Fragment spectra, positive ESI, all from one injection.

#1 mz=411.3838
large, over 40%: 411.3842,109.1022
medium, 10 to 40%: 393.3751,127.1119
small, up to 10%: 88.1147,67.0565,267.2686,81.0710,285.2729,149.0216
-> Ion formula C26H51O3+; adduct and structure open. Estimated probability 1.00. RT 4.5 min.
Peak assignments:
- 81.0710 C6H9+
- 109.1022 C8H13+
- 127.1119 C8H15O+
- 267.2686 C18H35O+ loss of C8H16O2
- 393.3751 C26H49O2+ loss of H2O
- 411.3842 C26H51O3+ (precursor)

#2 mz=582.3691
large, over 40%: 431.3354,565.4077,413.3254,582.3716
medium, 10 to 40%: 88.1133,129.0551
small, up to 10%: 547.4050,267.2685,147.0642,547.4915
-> Unassigned. RT 4.5 min.

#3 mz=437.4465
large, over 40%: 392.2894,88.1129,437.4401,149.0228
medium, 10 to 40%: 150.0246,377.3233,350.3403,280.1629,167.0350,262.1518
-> No annotation. RT 4.1 min.

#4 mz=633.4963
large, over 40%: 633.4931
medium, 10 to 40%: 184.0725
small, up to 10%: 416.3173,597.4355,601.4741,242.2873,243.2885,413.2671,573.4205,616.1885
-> SM 29:1;O2, C34H69N2O6P, [M+H]+; sphingomyelin by its class-specific fragments. RT 3.9 min.
Peak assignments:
- 184.0725 C5H15NO4P+
- 601.4741 C33H66N2O5P+ loss of CH4O
- 633.4931 C34H70N2O6P+ (precursor)

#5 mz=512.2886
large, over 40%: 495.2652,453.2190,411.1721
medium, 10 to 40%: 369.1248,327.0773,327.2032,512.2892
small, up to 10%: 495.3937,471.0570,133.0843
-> Likely formula C30H39O4P ([M+NH4]+, ion C30H43NO4P+). Estimated probability 0.94. RT 4.1 min.
Peak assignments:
- 327.0773 C18H16O4P+ loss of C12H27N
- 369.1248 C21H22O4P+ loss of C9H21N
- 411.1721 C24H28O4P+ loss of C6H15N
- 453.2190 C27H34O4P+ loss of C3H9N
- 495.2652 C30H40O4P+ loss of NH3
- 512.2892 C30H43NO4P+ (precursor)
Structure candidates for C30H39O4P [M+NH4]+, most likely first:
- 0.21 bis[2,4-di(propan-2-yl)phenyl] phenyl phosphate, CC(C)c1ccc(OP(=O)(Oc2ccccc2)Oc2ccc(C(C)C)cc2C(C)C)c(C(C)C)c1
- 0.12 bis[2,6-di(propan-2-yl)phenyl] phenyl phosphate, CC(C)c1cccc(C(C)C)c1OP(=O)(Oc1ccccc1)Oc1c(C(C)C)cccc1C(C)C
- 0.67 none of these

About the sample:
Organism: Homo sapiens
Study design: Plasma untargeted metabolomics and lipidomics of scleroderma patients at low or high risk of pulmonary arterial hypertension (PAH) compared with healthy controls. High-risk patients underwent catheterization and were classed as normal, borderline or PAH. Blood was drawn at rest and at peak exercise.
Material: plasma
Clinical group: scleroderma with PAH
Method: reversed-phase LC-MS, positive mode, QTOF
Treatment: peak exercise
Project: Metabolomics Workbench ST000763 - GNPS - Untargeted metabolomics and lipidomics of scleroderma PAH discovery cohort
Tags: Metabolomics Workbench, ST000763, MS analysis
